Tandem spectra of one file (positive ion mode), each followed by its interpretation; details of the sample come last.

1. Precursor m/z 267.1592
# w (≤ 10 %)
70.1047; 80.9484; 87.0177; 98.9406; 200.9397; 205.1382; 243.8699; 245.7729
# m (10–30 %)
137.0599 [C8H9O2+]; 220.8525; 221.1537 [C14H21O2+ loss of CH2O2]; 238.8632
# s (> 30 %)
184.8311; 202.8417; 249.1485 [C15H21O3+ loss of H2O]; 267.1591 [C15H23O4+ (precursor)]
Best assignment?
Ion formula C15H23O4+; adduct and structure open. Estimated probability 0.96. tR 7.7 min. Collision energy 20.
Possible structures for C15H22O4 [M+H]+ (probability): 2,4-dihydroxy-6-octylbenzoic acid, CCCCCCCCc1cc(O)cc(O)c1C(=O)O (14%); something else (86%)

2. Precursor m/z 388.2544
# w (≤ 10 %)
58.9502; 62.9858; 80.9486; 117.9537; 138.1152; 175.9808; 205.0113; 205.9602; 221.1382; 275.8557; 283.1750 [C12H27O7+ (piece *OCCOCCOCCOCCOCCOCCO)]; 327.2024; 339.2440
# m (10–30 %)
89.0603 [C4H9O2+ (piece *CCOCCO)]; 177.1121 [C8H17O4+ (piece *CCOCCOCCOCCO)]
# s (> 30 %)
133.0861 [C6H13O3+ (piece *CCOCCOCCO)]; 371.2275 [C16H35O9+ loss of NH3]
Identity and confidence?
[M+NH4]+ of C16H34O9: Octaethylene glycol, OCCOCCOCCOCCOCCOCCOCCOCCO. Likely class: Organooxygen compounds. Estimated probability 0.91. tR 2.7 min. Collision energy 20.
Possible structures for C16H34O9 [M+NH4]+ (probability): Octaethylene glycol, OCCOCCOCCOCCOCCOCCOCCOCCO (91%); something else (9%)

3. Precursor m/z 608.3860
# w (≤ 10 %)
63.9948; 87.0446 [C4H7O2+]; 131.0704; 175.0971; 265.1657 [C12H25O6+]; 283.1760; 353.2190; 425.9087; 436.0476; 526.3472
# m (10–30 %)
218.9866; 219.0000; 221.1383 [C10H21O5+]; 608.3841 [C26H58NO14+ (precursor)]
# s (> 30 %)
89.0603 [C4H9O2+]; 133.0860 [C6H13O3+]; 177.1123 [C8H17O4+]; 591.3583
What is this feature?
Formula C26H54O14, ion [M+NH4]+. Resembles HO-PEG13-OH (OCCOCCOCCOCCOCCOCCOCCOCCOCCOCCOCCOCCOCCO) but not peak for peak; possibly an isomer. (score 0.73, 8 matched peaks). tR 5.0 min. Collision energy 20.

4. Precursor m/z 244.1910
# w (≤ 10 %)
226.2158
# s (> 30 %)
226.1801 [C13H24NO2+ loss of H2O]
What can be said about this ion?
Ion C13H26NO3+, likely [M+H]+ of C13H25NO3; structure open. Estimated probability 0.96. tR 7.9 min. Collision energy 20.

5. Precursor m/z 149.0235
# w (≤ 10 %)
73.9017; 75.1012; 93.0340 [C6H5O+ loss of C2O2]; 105.0339 [C7H5O+ loss of CO2]; 107.9062; 121.0287 [C7H5O2+ loss of CO]; 123.9647; 125.9167; 126.1416; 131.9743; 143.9272
# s (> 30 %)
149.0235 [C8H5O3+ (precursor)]
Identity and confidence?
Ion formula C8H5O3+; adduct and structure open. Estimated probability 1.00. tR 3.1 min. Collision energy 20.

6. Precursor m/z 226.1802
# w (≤ 10 %)
81.0704 [C6H9+]; 83.0861 [C6H11+]; 95.0859 [C7H11+]; 97.1015 [C7H13+]; 107.0858 [C8H11+]; 160.9868; 163.1481 [C12H19+ loss of CH5NO2]; 173.1325 [C13H17+ loss of 2 H2O + NH3]; 181.1588 [C12H21O+ loss of CH3NO]; 190.1591 [C13H20N+ loss of 2 H2O]; 191.1431 [C13H19O+ loss of H2O + NH3]; 198.1853 [C12H24NO+ loss of CO]; 201.9729; 208.1696 [C13H22NO+ loss of H2O]; 209.1535 [C13H21O2+ loss of NH3]; 218.0388
# m (10–30 %)
180.1747 [C12H22N+ loss of CH2O2]
# s (> 30 %)
226.1801 [C13H24NO2+ (precursor)]
What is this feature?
Ion formula C13H24NO2+; adduct and structure open. Estimated probability 1.00. Co-elutes with scan 4, which gives this ion as a fragment: possibly formed in the source. tR 7.9 min. Collision energy 20.

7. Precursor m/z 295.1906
# w (≤ 10 %)
101.0237 [C4H5O3+]; 193.1227 [C12H17O2+]; 195.1745 [C13H23O+]; 219.1958; 248.9252; 251.0739; 271.8472; 277.2170
# m (10–30 %)
139.1117 [C9H15O+]; 271.9856; 277.1805 [C17H25O3+ loss of H2O]
# s (> 30 %)
85.0290 [C4H5O2+]; 219.2086; 221.1173 [C13H17O3+ loss of C4H10O]; 239.1275 [C13H19O4+ loss of C4H8]; 252.9727; 270.9834; 295.1902 [C17H27O4+ (precursor)]
Which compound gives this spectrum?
Ion formula C17H27O4+; adduct and structure open. Estimated probability 0.99. tR 9.2 min. Collision energy 20.
Possible structures for C17H26O4 [M+H]+ (probability): 6-Gingerol, CCCCCC(O)CC(=O)CCc1ccc(O)c(OC)c1 (21%); something else (79%)

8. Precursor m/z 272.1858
# w (≤ 10 %)
55.9857; 90.8650; 115.0991; 149.1231; 242.0429; 244.7566; 248.9011
# m (10–30 %)
195.1380 [C12H19O2+ loss of C2H7NO2]
# s (> 30 %)
255.1591 [C14H23O4+ loss of NH3]
Annotation?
Ion formula C14H26NO4+; adduct and structure open. Estimated probability 0.92. tR 7.9 min. Collision energy 20.
Possible structures for C14H22O4 [M+NH4]+ (probability): diethyl bicyclo[2.2.2]octane-1,4-dicarboxylate, CCOC(=O)C12CCC(C(=O)OCC)(CC1)CC2 (11%); something else (89%)

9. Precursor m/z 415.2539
# w (≤ 10 %)
54.9277; 78.9315; 131.0706 [C6H11O3+]; 144.9533; 169.1320; 179.8268; 221.1380 [C10H21O5+ (piece *CCOCCOCCOCCOCCO)]; 327.2007; 371.2271
# m (10–30 %)
415.2547 [C18H39O10+ (precursor)]
# s (> 30 %)
89.0603 [C4H9O2+ (piece *CCOCCO)]; 133.0860 [C6H13O3+ (piece *CCOCCOCCO)]; 177.1122 [C8H17O4+ (piece *CCOCCOCCOCCO)]
Best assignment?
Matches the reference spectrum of Nonaethylene glycol. Formula C18H38O10, ion [M+H]+, structure OCCOCCOCCOCCOCCOCCOCCOCCOCCO. (Organooxygen compounds). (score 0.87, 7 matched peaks). tR 3.6 min. Collision energy 20.

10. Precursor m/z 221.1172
# w (≤ 10 %)
197.0630; 198.0009; 218.9442; 218.9577
# m (10–30 %)
57.0706 [C4H9+]; 203.1066 [C13H15O2+ loss of H2O]; 221.1171 [C13H17O3+ (precursor)]
# s (> 30 %)
147.0441 [C9H7O2+ loss of C4H10O]; 165.0546 [C9H9O3+ loss of C4H8]
Which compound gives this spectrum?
Ion C13H17O3+, likely [M+H]+ of C13H16O3; structure open. Likely class: Cinnamic acids and derivatives. Estimated probability 0.97. tR 10.2 min. Collision energy 20.
Possible structures for C13H16O3 [M+H]+ (probability): 3-(3-tert-butyl-4-hydroxyphenyl)prop-2-enoic acid, CC(C)(C)c1cc(C=CC(=O)O)ccc1O (47%); 3-(4-butoxyphenyl)prop-2-enoic acid, CCCCOc1ccc(C=CC(=O)O)cc1 (6%); 3-(5-tert-butyl-2-hydroxyphenyl)prop-2-enoic acid, CC(C)(C)c1ccc(O)c(C=CC(=O)O)c1 (5%); 3-[4-(2-methylpropoxy)phenyl]prop-2-enoic acid, CC(C)COc1ccc(C=CC(=O)O)cc1 (4%); something else (38%)

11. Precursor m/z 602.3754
# w (≤ 10 %)
84.9765; 177.1125 [C8H17O4+]; 334.2247; 391.2327; 425.6749; 456.1020; 479.2851; 523.3105; 585.3475
# m (10–30 %)
89.0603 [C4H9O2+]; 133.0863 [C6H13O3+]; 259.1540 [C13H23O5+]; 347.2058; 435.2586; 602.3736 [C27H56NO13+ (precursor)]
# s (> 30 %)
215.1280 [C11H19O4+]; 303.1793; 567.3378 [C27H51O12+ loss of H2O + NH3]
What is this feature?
Ion C27H56NO13+, likely [M+NH4]+ of C27H52O13; structure open. Estimated probability 0.94. tR 7.2 min. Collision energy 20.
Possible structures for C27H52O13 [M+NH4]+ (probability): O=C(O)CCCCCCCC(=O)OCCOCCOCCOCCOCCOCCOCCOCCOCCO (in silico) (19%); something else (81%)

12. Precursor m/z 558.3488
# w (≤ 10 %)
80.9485; 89.0602 [C4H9O2+]; 160.9903; 177.1119 [C8H17O4+]; 218.2689; 240.9677; 325.8552; 391.2317; 479.2835
# m (10–30 %)
133.0860 [C6H13O3+]; 259.1539 [C13H23O5+]; 347.2066; 435.2587; 541.3199; 558.3474 [C25H52NO12+ (precursor)]
# s (> 30 %)
215.1278 [C11H19O4+]; 303.1804 [C15H27O6+]; 523.3113 [C25H47O11+ loss of H2O + NH3]
What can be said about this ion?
Ion C25H52NO12+, likely [M+NH4]+ of C25H48O12; structure open. Estimated probability 0.95. tR 7.1 min. Collision energy 20.
Possible structures for C25H48O12 [M+NH4]+ (probability): O=C(O)CCCCCCCC(=O)OCCOCCOCCOCCOCCOCCOCCOCCO (in silico) (13%); O=C(CCCCCCCC(=O)OCCOCCOCCOCCO)OCCOCCOCCOCCO (in silico) (9%); something else (78%)

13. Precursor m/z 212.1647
# w (≤ 10 %)
67.0549 [C5H7+]; 69.0706 [C5H9+]; 70.0659 [C4H8N+]; 81.0706 [C6H9+]; 83.0861 [C6H11+]; 93.0704 [C7H9+]; 111.0808 [C7H11O+]; 141.0007; 147.9449; 159.1171 [C12H15+ loss of 2 H2O + NH3]; 167.1431 [C11H19O+ loss of CH3NO]; 170.0273; 177.1278 [C12H17O+ loss of H2O + NH3]; 194.1539 [C12H20NO+ loss of H2O]
# m (10–30 %)
149.1326 [C11H17+ loss of CH5NO2]; 166.1591 [C11H20N+ loss of CH2O2]; 184.1697 [C11H22NO+ loss of CO]
# s (> 30 %)
212.1645 [C12H22NO2+ (precursor)]
What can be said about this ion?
Ion formula C12H22NO2+; adduct and structure open. Estimated probability 1.00. tR 7.2 min. Collision energy 20.

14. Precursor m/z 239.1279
# w (≤ 10 %)
81.0600; 164.8347; 181.7950
# m (10–30 %)
219.2046
# s (> 30 %)
193.1225 [C12H17O2+ loss of CH2O2]; 221.1172 [C13H17O3+ loss of H2O]; 239.1278 [C13H19O4+ (precursor)]
Which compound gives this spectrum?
Ion formula C13H19O4+; adduct and structure open. Estimated probability 0.94. tR 9.5 min. Collision energy 20.
Possible structures for C13H18O4 [M+H]+ (probability): 4-O-methylolivetolcarboxylic acid, CCCCCc1cc(OC)cc(O)c1C(=O)O (27%); something else (73%)

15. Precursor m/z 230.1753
# w (≤ 10 %)
71.0498; 102.9364; 166.1594; 170.0275; 171.0303
# s (> 30 %)
212.1646 [C12H22NO2+ loss of H2O]
What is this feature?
Ion formula C12H24NO3+; adduct and structure open. Estimated probability 0.93. tR 7.2 min. Collision energy 20.

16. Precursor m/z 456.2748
# w (≤ 10 %)
412.2838; 420.2537 [C27H34NO3+ loss of 2 H2O]; 425.6886; 425.7445; 425.8555; 438.2129
# s (> 30 %)
438.2642 [C27H36NO4+ loss of H2O]; 456.2747 [C27H38NO5+ (precursor)]
Identity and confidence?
Ion formula C27H38NO5+; adduct and structure open. Estimated probability 0.93. tR 7.1 min. Collision energy 20.

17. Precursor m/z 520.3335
# w (≤ 10 %)
87.0447 [C4H7O2+]; 131.0706 [C6H11O3+]; 175.0965 [C8H15O4+]; 265.1643; 283.1756; 301.6856; 309.1911; 327.1993; 353.2161; 397.2435; 415.2544; 459.2806
# m (10–30 %)
221.1383 [C10H21O5+]; 520.3349 [C22H50NO12+ (precursor)]
# s (> 30 %)
89.0603 [C4H9O2+]; 133.0860 [C6H13O3+]; 177.1122 [C8H17O4+]; 503.3061 [C22H47O12+ loss of NH3]
Best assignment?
Tentative: undecaethylene glycol (C22H46O12, [M+NH4]+), OCCOCCOCCOCCOCCOCCOCCOCCOCCOCCOCCO, or a close isomer. Belongs to Organic oxygen compounds > Organooxygen compounds. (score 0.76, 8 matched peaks). tR 4.5 min. Collision energy 20.

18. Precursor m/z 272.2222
# w (≤ 10 %)
76.0326; 90.9407; 171.0505; 242.1605
# m (10–30 %)
209.1901 [C14H25O+ loss of CH5NO2]; 220.0837; 230.2477; 254.2485; 255.1949
# s (> 30 %)
220.0967; 254.2113 [C15H28NO2+ loss of H2O]
Which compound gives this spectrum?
Ion formula C15H30NO3+; adduct and structure open. Estimated probability 0.97. tR 9.1 min. Collision energy 20.

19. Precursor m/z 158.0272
# w (≤ 10 %)
77.0392 [C6H5+ loss of H3NO2S]; 81.0341; 97.0081; 115.9577; 126.9557; 133.9682; 133.9747; 158.0271 [C6H8NO2S+ (precursor)]
# m (10–30 %)
53.0394 [C4H5+]; 74.9316; 105.0451; 106.9923; 115.9644
# s (> 30 %)
95.0497 [C6H7O+ loss of HNOS]; 125.0027; 141.0005 [C6H5O2S+ loss of NH3]
Annotation?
Ion formula C6H8NO2S+; adduct and structure open. Likely class: Benzene and substituted derivatives. Estimated probability 1.00. tR 2.8 min. Collision energy 20.

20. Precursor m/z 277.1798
# w (≤ 10 %)
135.1168 [C10H15+]; 137.1327 [C10H17+]; 147.1167 [C11H15+]; 161.0959 [C11H13O+]; 175.1113 [C12H15O+]; 179.1066 [C11H15O2+ loss of C6H10O]; 213.1635 [C16H21+ loss of CH2O2 + H2O]; 220.1060; 221.1897 [C15H25O+ loss of C2O2]
# m (10–30 %)
111.0444 [C6H7O2+]; 203.1795 [C15H23+ loss of C2H2O3]; 212.8702; 230.8808; 248.8913
# s (> 30 %)
137.0597 [C8H9O2+]; 231.1742 [C16H23O+ loss of CH2O2]; 249.1848 [C16H25O2+ loss of CO]; 277.1795 [C17H25O3+ (precursor)]
Best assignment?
Ion formula C17H25O3+; adduct and structure open. Estimated probability 1.00. tR 8.9 min. Collision energy 20.

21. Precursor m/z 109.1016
# w (≤ 10 %)
55.0550 [C4H7+ loss of C4H6]; 79.0549 [C6H7+ loss of C2H6]; 80.0268; 85.0075; 86.0264
# m (10–30 %)
63.0003; 86.0070
# s (> 30 %)
67.0550 [C5H7+ loss of C3H6]; 81.0705 [C6H9+ loss of C2H4]; 109.1017 [C8H13+ (precursor)]
What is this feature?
Ion formula C8H13+; adduct and structure open. Estimated probability 1.00. tR 3.9 min. Collision energy 20.

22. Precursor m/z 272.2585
# w (≤ 10 %)
74.0606
# s (> 30 %)
254.2478 [C16H32NO+ loss of H2O]; 272.2584 [C16H34NO2+ (precursor)]
What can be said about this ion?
Ion formula C16H34NO2+; adduct and structure open. Estimated probability 0.98. tR 9.3 min. Collision energy 20.
Possible structures for C16H33NO2 [M+H]+ (probability): 3-dehydrohexadecasphinganine, CCCCCCCCCCCCCC(=O)C(N)CO (14%); something else (86%)

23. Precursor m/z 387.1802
# w (≤ 10 %)
119.0494; 218.8519; 218.8654
# s (> 30 %)
105.0703 [C8H9+]
Which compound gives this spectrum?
Ion formula C22H27O6+; adduct and structure open. Estimated probability 0.99. tR 8.8 min. Collision energy 20.

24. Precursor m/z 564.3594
# w (≤ 10 %)
87.0448 [C4H7O2+]; 131.0707 [C6H11O3+]; 157.8394; 175.0966 [C8H15O4+]; 233.2189; 234.7694; 261.9912; 265.1657 [C12H25O6+]; 309.1913 [C14H29O7+]; 312.0256; 451.9600; 503.3065 [C22H47O12+ loss of C2H7NO]
# m (10–30 %)
221.1390 [C10H21O5+]; 564.3593 [C24H54NO13+ (precursor)]
# s (> 30 %)
89.0604 [C4H9O2+]; 133.0861 [C6H13O3+]; 177.1122 [C8H17O4+]; 547.3329 [C24H51O13+ loss of NH3]
What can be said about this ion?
Level 3: C24H50O13 | [M+NH4]+ | dodecaethylene glycol or isomer | OCCOCCOCCOCCOCCOCCOCCOCCOCCOCCOCCOCCO. Belongs to Organic oxygen compounds > Organooxygen compounds. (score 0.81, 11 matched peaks). tR 4.8 min. Collision energy 20.

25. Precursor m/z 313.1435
# w (≤ 10 %)
62.0361; 80.9485; 205.0869; 266.8276; 305.3115
# s (> 30 %)
91.0547 [C7H7+]; 149.0234 [C8H5O3+]
What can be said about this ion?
Benzyl butyl phthalate, CCCCOC(=O)c1ccccc1C(=O)OCc1ccccc1 or a close isomer (C19H20O4, [M+H]+). Likely class: Benzene and substituted derivatives. Estimated probability 0.96. tR 10.9 min. Collision energy 20.
Possible structures for C19H20O4 [M+H]+ (probability): Benzyl butyl phthalate, CCCCOC(=O)c1ccccc1C(=O)OCc1ccccc1 (96%); something else (4%)

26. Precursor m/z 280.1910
# w (≤ 10 %)
78.0242; 79.0550; 105.0708; 124.0634; 161.1326; 206.2526; 231.9953; 233.9901; 256.0136; 256.9426; 257.0066
# m (10–30 %)
149.0235 [C8H5O3+]
# s (> 30 %)
179.1431 [C12H19O+]
Identity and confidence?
Ion formula C16H26NO3+; adduct and structure open. Estimated probability 0.94. tR 9.9 min. Collision energy 20.

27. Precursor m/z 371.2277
# w (≤ 10 %)
131.0708; 201.1910; 221.1388 [C10H21O5+]; 239.1491; 283.1754; 285.0109; 327.2016 [C14H31O8+ loss of C2H4O]
# m (10–30 %)
371.2273 [C16H35O9+ (precursor)]
# s (> 30 %)
89.0603 [C4H9O2+]; 133.0861 [C6H13O3+]; 177.1122 [C8H17O4+]
What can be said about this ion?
Ion formula C16H35O9+; adduct and structure open. Likely class: Organooxygen compounds. Estimated probability 0.99. tR 2.8 min. Collision energy 20.

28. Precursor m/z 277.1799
# w (≤ 10 %)
57.0707 [C4H9+]; 147.0440; 194.8597; 203.1067 [C13H15O2+ loss of C4H10O]; 212.9469; 230.9568; 253.8975; 259.1696
# m (10–30 %)
212.8703; 230.8809; 248.8919; 277.1796 [C17H25O3+ (precursor)]
# s (> 30 %)
165.0546 [C9H9O3+]; 221.1172 [C13H17O3+ loss of C4H8]
Which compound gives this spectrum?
Ion C17H25O3+, likely [M+H]+ of C17H24O3; structure open. Estimated probability 0.91. tR 10.2 min. Collision energy 20.
Possible structures for C17H24O3 [M+H]+ (probability): 1-(3,5-ditert-butyl-4-hydroxyphenyl)propane-1,2-dione, CC(=O)C(=O)c1cc(C(C)(C)C)c(O)c(C(C)(C)C)c1 (9%); CC(C)(C)C1=CC(=CC(=O)CO)C=C(C(C)(C)C)C1=O (3%); something else (88%)

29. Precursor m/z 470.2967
# w (≤ 10 %)
78.9062; 80.9484; 89.0604 [C4H9O2+]; 133.0859 [C6H13O3+]; 176.9418; 177.1125; 259.1544; 348.6519; 391.2334; 396.8013; 425.6583; 425.6995; 470.2952 [C21H44NO10+ (precursor)]
# m (10–30 %)
303.1801; 347.2072; 453.2683
# s (> 30 %)
215.1278 [C11H19O4+]; 435.2587 [C21H39O9+ loss of H2O + NH3]
Best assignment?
Ion C21H44NO10+, likely [M+NH4]+ of C21H40O10; structure open. Estimated probability 0.93. tR 6.9 min. Collision energy 20.
Possible structures for C21H40O10 [M+NH4]+ (probability): O=C(O)CCCCCCCC(=O)OCCOCCOCCOCCOCCOCCO (in silico) (17%); something else (83%)

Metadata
MS platform: Thermo Q Exactive HF hybrid Orbitrap
Sample metadata: run type: pooled QC; material: Phytoplankton
Data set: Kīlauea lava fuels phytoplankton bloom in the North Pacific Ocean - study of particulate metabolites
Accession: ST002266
